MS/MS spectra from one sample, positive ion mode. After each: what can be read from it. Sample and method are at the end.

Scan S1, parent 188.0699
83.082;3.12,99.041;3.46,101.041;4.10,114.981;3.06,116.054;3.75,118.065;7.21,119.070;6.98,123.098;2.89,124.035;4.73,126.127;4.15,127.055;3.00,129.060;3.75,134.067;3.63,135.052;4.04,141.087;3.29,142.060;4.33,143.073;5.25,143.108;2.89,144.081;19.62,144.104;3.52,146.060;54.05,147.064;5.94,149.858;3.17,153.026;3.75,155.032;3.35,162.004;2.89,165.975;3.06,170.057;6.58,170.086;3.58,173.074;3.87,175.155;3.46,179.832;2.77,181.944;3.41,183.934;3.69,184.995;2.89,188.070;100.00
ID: Composition C11H10NO2+; not identified further. Elutes at 1.6 min.
Peak formulas, by exact mass: m/z 118.065 C8H8N+ (loss of C3H2O2) | m/z 144.081 C10H10N+ (loss of CO2) | m/z 146.060 C9H8NO+ (loss of C2H2O) | m/z 188.070 C11H10NO2+ precursor

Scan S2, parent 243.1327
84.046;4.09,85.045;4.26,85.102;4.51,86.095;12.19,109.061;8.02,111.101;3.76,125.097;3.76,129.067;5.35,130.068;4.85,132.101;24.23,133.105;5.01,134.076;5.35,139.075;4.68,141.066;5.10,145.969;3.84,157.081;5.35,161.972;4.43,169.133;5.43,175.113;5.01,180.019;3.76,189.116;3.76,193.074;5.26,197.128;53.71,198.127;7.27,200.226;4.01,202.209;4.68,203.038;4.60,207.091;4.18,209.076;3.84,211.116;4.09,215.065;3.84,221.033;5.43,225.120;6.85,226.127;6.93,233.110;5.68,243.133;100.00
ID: C11H19N2O4+; most likely C11H18N2O4 as [M+H]+. No structure assigned. Class: Carboxylic acids and derivatives. Elutes at 2.4 min.
Peak formulas, by exact mass: m/z 85.102 C6H13+ | m/z 86.095 C5H12N+ | m/z 109.061 C2H9N2O3+ | m/z 125.097 C8H13O+ | m/z 132.101 C6H14NO2+ | m/z 139.075 C8H11O2+ | m/z 141.066 C6H9N2O2+ | m/z 169.133 C9H17N2O+ (loss of C2H2O3) | m/z 197.128 C10H17N2O2+ (loss of CH2O2) | m/z 243.133 C11H19N2O4+ precursor
Candidates for C11H18N2O4 [M+H]+, with the chance of each: Pyroglutamylleucine, CC(C)CC(NC(=O)C1CCC(=O)N1)C(=O)O: 38% | PyroglutamylIsoleucine, CCC(C)C(NC(=O)C1CCC(=O)N1)C(=O)O: 14% | not listed: 48%

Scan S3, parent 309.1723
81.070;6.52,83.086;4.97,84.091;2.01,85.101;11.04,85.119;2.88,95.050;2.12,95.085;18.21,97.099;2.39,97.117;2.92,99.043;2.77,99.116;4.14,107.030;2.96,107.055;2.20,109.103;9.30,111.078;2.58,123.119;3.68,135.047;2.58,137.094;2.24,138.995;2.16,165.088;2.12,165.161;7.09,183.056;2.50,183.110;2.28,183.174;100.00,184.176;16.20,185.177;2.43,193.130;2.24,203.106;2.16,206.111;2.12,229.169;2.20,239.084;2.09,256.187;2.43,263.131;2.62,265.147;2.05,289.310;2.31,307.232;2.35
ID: C14H29O5S+; most likely C14H28O5S as [M+H]+. No structure assigned. Elutes at 5.2 min.
Peak formulas, by exact mass: m/z 81.070 C6H9+ | m/z 83.086 C6H11+ | m/z 85.101 C6H13+ | m/z 95.085 C7H11+ | m/z 99.116 C7H15+ | m/z 183.174 C12H23O+
Candidates for C14H28O5S [M+H]+, with the chance of each: 2-dodecanoyloxyethanesulfonic acid, CCCCCCCCCCCC(=O)OCCS(=O)(=O)O: 43% | not listed: 57%

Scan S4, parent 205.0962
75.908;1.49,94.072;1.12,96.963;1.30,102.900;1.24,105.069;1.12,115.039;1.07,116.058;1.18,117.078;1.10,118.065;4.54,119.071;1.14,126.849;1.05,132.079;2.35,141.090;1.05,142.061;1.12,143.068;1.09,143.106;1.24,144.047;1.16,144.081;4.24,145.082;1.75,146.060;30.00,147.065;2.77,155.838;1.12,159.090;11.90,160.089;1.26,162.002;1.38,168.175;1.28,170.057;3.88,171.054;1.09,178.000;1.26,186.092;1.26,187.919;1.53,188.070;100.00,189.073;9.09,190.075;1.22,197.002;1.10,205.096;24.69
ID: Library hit: Tryptophan; C11H12N2O2; [M+H]+; NC(Cc1c[nH]c2ccccc12)C(=O)O. Ambiguous: O=C(O)CNCc1c[nH]c2ccccc12 fits too. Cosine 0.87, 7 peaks. Elutes at 1.4 min.
Peak formulas, by exact mass: m/z 118.065 C8H8N+ (loss of C3H5NO2) | m/z 132.079 C9H10N+ (loss of C2H3NO2) | m/z 144.081 C10H10N+ (loss of CH3NO2) | m/z 146.060 C9H8NO+ (loss of C2H5NO) | m/z 159.090 C10H11N2+ (loss of CH2O2) | m/z 188.070 C11H10NO2+ (loss of NH3) | m/z 205.096 C11H13N2O2+ precursor

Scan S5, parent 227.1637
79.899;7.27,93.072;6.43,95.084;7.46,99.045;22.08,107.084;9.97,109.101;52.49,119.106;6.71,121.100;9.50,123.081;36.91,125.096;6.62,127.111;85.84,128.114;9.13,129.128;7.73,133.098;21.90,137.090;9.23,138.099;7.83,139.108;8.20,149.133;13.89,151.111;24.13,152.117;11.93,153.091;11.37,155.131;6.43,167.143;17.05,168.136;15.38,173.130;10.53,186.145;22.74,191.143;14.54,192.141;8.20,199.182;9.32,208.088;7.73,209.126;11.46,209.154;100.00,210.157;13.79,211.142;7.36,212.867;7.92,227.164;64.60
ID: C13H23O3+; most likely C13H22O3 as [M+H]+. No structure assigned. Elutes at 3.1 min.
Peak formulas, by exact mass: m/z 95.084 C7H11+ | m/z 109.101 C8H13+ | m/z 119.106 C6H15O2+ | m/z 121.100 C9H13+ | m/z 123.081 C8H11O+ | m/z 125.096 C8H13O+ | m/z 127.111 C8H15O+ | m/z 129.128 C8H17O+ (loss of C5H6O2) | m/z 149.133 C11H17+ (loss of C2H6O3) | m/z 151.111 C10H15O+ (loss of C3H8O2) | m/z 153.091 C9H13O2+ (loss of C4H10O) | m/z 167.143 C11H19O+ (loss of C2H4O2) | m/z 191.143 C13H19O+ (loss of 2 H2O) | m/z 209.154 C13H21O2+ (loss of H2O) | m/z 227.164 C13H23O3+ precursor

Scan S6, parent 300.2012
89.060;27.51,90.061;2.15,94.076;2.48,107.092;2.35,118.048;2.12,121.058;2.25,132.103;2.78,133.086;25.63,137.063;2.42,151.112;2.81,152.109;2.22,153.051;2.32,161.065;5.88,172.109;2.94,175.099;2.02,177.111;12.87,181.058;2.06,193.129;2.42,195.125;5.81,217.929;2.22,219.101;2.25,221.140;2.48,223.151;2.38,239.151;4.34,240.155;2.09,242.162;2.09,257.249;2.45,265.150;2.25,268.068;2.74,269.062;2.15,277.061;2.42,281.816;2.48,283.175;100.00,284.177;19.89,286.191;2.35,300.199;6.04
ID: Hexaethylene glycol, OCCOCCOCCOCCOCCOCCO; C12H26O7, [M+NH4]+. No standard was run. Class: Organooxygen compounds. Elutes at 2.2 min.
Peak formulas, by exact mass: m/z 89.060 C4H9O2+ | m/z 133.086 C6H13O3+ | m/z 283.175 C12H27O7+ (loss of NH3) | m/z 300.199 C12H30NO7+ precursor
Candidates for C12H26O7 [M+NH4]+, with the chance of each: Hexaethylene glycol, OCCOCCOCCOCCOCCOCCO: 91% | not listed: 9%

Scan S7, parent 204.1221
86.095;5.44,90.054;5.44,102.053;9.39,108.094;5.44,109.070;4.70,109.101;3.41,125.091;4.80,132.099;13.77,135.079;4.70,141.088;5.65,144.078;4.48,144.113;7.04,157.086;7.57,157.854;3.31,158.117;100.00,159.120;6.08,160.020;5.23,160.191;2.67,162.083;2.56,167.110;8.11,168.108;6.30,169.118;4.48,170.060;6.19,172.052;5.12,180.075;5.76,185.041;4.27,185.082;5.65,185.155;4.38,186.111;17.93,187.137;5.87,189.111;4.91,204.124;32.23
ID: Composition C9H18NO4+; not identified further. Class: Carboxylic acids and derivatives. Elutes at 2.7 min.
Peak formulas, by exact mass: m/z 90.054 C3H8NO2+ | m/z 157.086 C8H13O3+ (loss of CH5NO) | m/z 158.117 C8H16NO2+ (loss of CH2O2) | m/z 186.111 C9H16NO3+ (loss of H2O) | m/z 204.124 C9H18NO4+ precursor

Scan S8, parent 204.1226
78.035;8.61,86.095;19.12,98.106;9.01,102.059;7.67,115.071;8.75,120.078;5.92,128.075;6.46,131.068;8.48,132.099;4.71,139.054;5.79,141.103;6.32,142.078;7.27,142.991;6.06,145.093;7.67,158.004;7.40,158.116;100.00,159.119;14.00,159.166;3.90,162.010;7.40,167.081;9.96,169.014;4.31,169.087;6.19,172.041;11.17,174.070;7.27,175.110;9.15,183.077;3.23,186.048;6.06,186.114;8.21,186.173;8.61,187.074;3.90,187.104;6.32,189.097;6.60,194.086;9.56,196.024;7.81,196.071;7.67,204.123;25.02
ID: Composition C9H18NO4+; not identified further. Elutes at 2.7 min.
Peak formulas, by exact mass: m/z 158.116 C8H16NO2+ (loss of CH2O2) | m/z 169.087 C9H13O3+ (loss of H2O + NH3) | m/z 204.123 C9H18NO4+ precursor

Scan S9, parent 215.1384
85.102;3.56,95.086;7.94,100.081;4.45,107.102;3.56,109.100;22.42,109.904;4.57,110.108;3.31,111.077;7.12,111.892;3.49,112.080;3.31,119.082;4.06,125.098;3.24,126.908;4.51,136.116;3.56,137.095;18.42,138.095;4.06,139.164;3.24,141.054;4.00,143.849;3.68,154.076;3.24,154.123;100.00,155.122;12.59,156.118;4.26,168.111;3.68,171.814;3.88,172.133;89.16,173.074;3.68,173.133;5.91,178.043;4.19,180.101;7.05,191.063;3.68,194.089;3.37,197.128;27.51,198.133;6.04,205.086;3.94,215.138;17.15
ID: Composition C10H19N2O3+; not identified further. Elutes at 2.7 min.
Peak formulas, by exact mass: m/z 95.086 C7H11+ | m/z 109.100 C8H13+ | m/z 119.082 C4H11N2O2+ (loss of C6H8O) | m/z 137.095 C9H13O+ (loss of CH6N2O2) | m/z 141.054 C7H9O3+ (loss of C3H10N2) | m/z 154.123 C9H16NO+ (loss of CH3NO2) | m/z 172.133 C9H18NO2+ (loss of HNCO) | m/z 180.101 C10H14NO2+ (loss of H2O + NH3) | m/z 197.128 C10H17N2O2+ (loss of H2O) | m/z 215.138 C10H19N2O3+ precursor

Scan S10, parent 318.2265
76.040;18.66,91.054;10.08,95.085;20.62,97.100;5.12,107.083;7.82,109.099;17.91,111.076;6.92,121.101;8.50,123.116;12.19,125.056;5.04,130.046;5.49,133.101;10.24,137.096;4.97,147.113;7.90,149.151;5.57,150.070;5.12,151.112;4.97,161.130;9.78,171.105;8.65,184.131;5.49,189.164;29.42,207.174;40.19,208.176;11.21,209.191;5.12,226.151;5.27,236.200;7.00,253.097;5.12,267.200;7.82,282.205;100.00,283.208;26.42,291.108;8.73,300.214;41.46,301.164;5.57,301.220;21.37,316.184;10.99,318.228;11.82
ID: C16H32NO5+; most likely C16H31NO5 as [M+H]+. No structure assigned. Class: Carboxylic acids and derivatives. Elutes at 3.4 min.
Peak formulas, by exact mass: m/z 76.040 C2H6NO2+ | m/z 91.054 C7H7+ | m/z 95.085 C7H11+ | m/z 97.100 C7H13+ | m/z 121.101 C9H13+ | m/z 123.116 C9H15+ | m/z 133.101 C10H13+ | m/z 137.096 C9H13O+ | m/z 151.112 C10H15O+ | m/z 189.164 C14H21+ | m/z 207.174 C14H23O+ | m/z 209.191 C14H25O+ | m/z 236.200 C15H26NO+ (loss of CH6O4) | m/z 282.205 C16H28NO3+ (loss of 2 H2O) | m/z 300.214 C16H30NO4+ (loss of H2O) | m/z 318.228 C16H32NO5+ precursor

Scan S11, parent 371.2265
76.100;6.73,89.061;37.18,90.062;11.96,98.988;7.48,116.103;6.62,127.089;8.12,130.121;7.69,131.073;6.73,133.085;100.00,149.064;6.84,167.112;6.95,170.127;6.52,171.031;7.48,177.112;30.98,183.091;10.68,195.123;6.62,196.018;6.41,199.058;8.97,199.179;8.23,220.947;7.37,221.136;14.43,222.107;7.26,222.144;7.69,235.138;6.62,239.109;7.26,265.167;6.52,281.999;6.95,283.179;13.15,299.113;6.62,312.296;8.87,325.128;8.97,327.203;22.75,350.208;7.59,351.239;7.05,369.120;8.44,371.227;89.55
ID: Composition C16H35O9+; not identified further. Elutes at 2.5 min.
Peak formulas, by exact mass: m/z 89.061 C4H9O2+ | m/z 133.085 C6H13O3+ | m/z 177.112 C8H17O4+ | m/z 195.123 C8H19O5+ | m/z 221.136 C10H21O5+ | m/z 371.227 C16H35O9+ precursor

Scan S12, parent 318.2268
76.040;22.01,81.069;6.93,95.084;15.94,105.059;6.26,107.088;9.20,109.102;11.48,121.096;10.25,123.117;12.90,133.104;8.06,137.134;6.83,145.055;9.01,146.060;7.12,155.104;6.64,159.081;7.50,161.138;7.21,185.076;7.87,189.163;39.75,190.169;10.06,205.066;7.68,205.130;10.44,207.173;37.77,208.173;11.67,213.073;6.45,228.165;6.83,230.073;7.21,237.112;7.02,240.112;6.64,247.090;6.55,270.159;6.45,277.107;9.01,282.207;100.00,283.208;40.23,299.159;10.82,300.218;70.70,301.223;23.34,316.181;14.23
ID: C16H32NO5+; most likely C16H31NO5 as [M+H]+. No structure assigned. Class: Carboxylic acids and derivatives. Elutes at 3.4 min.
Peak formulas, by exact mass: m/z 76.040 C2H6NO2+ | m/z 81.069 C6H9+ | m/z 95.084 C7H11+ | m/z 109.102 C8H13+ | m/z 123.117 C9H15+ | m/z 146.060 C9H8NO+ | m/z 159.081 C11H11O+ | m/z 189.163 C14H21+ | m/z 207.173 C14H23O+ | m/z 282.207 C16H28NO3+ (loss of 2 H2O) | m/z 300.218 C16H30NO4+ (loss of H2O)

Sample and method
Organism: Homo sapiens
Mass spectrometer: maXis
Preparation in this study: Moist swabs (50% ethanol) extracted in ethanol-water 1:1; reverse phase C18 LC, positive electrospray on a maXis Impact HD QTOF; amitriptyline as internal standard.
Sample: method: C18 reverse phase, ESI positive, maXis Impact HD; extract: ethanol-water (1:1); clinical group: healthy; material: skin swab, pinky finger
Project: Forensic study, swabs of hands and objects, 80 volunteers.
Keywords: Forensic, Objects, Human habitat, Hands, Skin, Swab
